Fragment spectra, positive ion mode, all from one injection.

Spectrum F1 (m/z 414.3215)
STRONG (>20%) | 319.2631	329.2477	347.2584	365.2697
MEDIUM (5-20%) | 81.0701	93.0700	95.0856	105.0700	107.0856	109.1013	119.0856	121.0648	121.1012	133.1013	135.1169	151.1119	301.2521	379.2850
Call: Ion formula C23H44NO5+; adduct and structure open. Observed at 10.7 min.
Peaks: 81.0701 C6H9+ | 93.0700 C7H9+ | 95.0856 C7H11+ | 105.0700 C8H9+ | 107.0856 C8H11+ | 109.1013 C8H13+ | 119.0856 C9H11+ | 121.0648 C8H9O+ | 121.1012 C9H13+ | 133.1013 C10H13+ | 135.1169 C10H15+ | 151.1119 C10H15O+ | 301.2521 C21H33O+ | 319.2631 C21H35O2+ (loss of C2H9NO3) | 329.2477 C22H33O2+ (loss of CH11NO3) | 347.2584 C22H35O3+ (loss of CH9NO2) | 365.2697 C22H37O4+ (loss of CH7NO) | 379.2850 C23H39O4+ (loss of H2O + NH3)

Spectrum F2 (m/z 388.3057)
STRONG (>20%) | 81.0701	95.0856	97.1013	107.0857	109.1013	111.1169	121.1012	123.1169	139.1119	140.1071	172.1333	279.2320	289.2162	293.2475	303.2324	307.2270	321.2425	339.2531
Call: Ion formula C21H42NO5+; adduct and structure open. Observed at 10.8 min.
Peaks: 81.0701 C6H9+ | 95.0856 C7H11+ | 97.1013 C7H13+ | 107.0857 C8H11+ | 109.1013 C8H13+ | 111.1169 C8H15+ | 121.1012 C9H13+ | 123.1169 C9H15+ | 139.1119 C9H15O+ | 172.1333 C9H18NO2+ | 279.2320 C18H31O2+ | 289.2162 C19H29O2+ (loss of C2H13NO3) | 293.2475 C19H33O2+ (loss of C2H9NO3) | 303.2324 C20H31O2+ (loss of CH11NO3) | 307.2270 C19H31O3+ (loss of C2H11NO2) | 321.2425 C20H33O3+ (loss of CH9NO2) | 339.2531 C20H35O4+ (loss of CH7NO)

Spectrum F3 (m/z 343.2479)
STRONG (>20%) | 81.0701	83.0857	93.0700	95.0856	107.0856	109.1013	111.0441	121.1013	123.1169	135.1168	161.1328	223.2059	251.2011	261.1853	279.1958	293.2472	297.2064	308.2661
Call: Ion formula C19H35O5+; adduct and structure open. Observed at 10.8 min.
Peaks: 81.0701 C6H9+ | 83.0857 C6H11+ | 93.0700 C7H9+ | 95.0856 C7H11+ | 107.0856 C8H11+ | 109.1013 C8H13+ | 111.0441 C6H7O2+ | 121.1013 C9H13+ | 123.1169 C9H15+ | 135.1168 C10H15+ | 161.1328 C12H17+ | 223.2059 C15H27O+ | 251.2011 C16H27O2+ (loss of C3H8O3) | 261.1853 C17H25O2+ (loss of C2H10O3) | 279.1958 C17H27O3+ (loss of C2H8O2) | 297.2064 C17H29O4+ (loss of C2H6O)

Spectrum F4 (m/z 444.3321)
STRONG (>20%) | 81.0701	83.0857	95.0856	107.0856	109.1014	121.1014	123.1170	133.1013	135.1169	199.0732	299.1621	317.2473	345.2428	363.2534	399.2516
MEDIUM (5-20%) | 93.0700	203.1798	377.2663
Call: Likely formula C24H42O6 ([M+NH4]+, ion C24H46NO6+). Observed at 10.7 min.
Peaks: 81.0701 C6H9+ | 83.0857 C6H11+ | 93.0700 C7H9+ | 95.0856 C7H11+ | 107.0856 C8H11+ | 109.1014 C8H13+ | 121.1014 C9H13+ | 123.1170 C9H15+ | 133.1013 C10H13+ | 135.1169 C10H15+ | 203.1798 C15H23+ | 317.2473 C21H33O2+ | 345.2428 C22H33O3+ (loss of C2H13NO3) | 363.2534 C22H35O4+ (loss of C2H11NO2)

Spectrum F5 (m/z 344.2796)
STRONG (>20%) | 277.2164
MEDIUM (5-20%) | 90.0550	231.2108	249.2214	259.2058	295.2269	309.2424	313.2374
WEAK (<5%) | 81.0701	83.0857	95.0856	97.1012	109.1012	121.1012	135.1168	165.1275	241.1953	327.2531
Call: Ion formula C19H38NO4+; adduct and structure open. Observed at 10.8 min.
Peaks: 95.0856 C7H11+ | 231.2108 C17H27+ | 249.2214 C17H29O+ (loss of C2H9NO3) | 259.2058 C18H27O+ (loss of CH11NO3) | 277.2164 C18H29O2+ (loss of CH9NO2) | 295.2269 C18H31O3+ (loss of CH7NO) | 309.2424 C19H33O3+ (loss of H2O + NH3) | 313.2374 C18H33O4+ (loss of CH5N)

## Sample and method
Instrument: Q Exactive
Study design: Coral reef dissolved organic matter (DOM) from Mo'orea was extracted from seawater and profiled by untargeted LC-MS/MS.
Method: Q Exactive LC-MS/MS, PPL extract
Run type: standard
Data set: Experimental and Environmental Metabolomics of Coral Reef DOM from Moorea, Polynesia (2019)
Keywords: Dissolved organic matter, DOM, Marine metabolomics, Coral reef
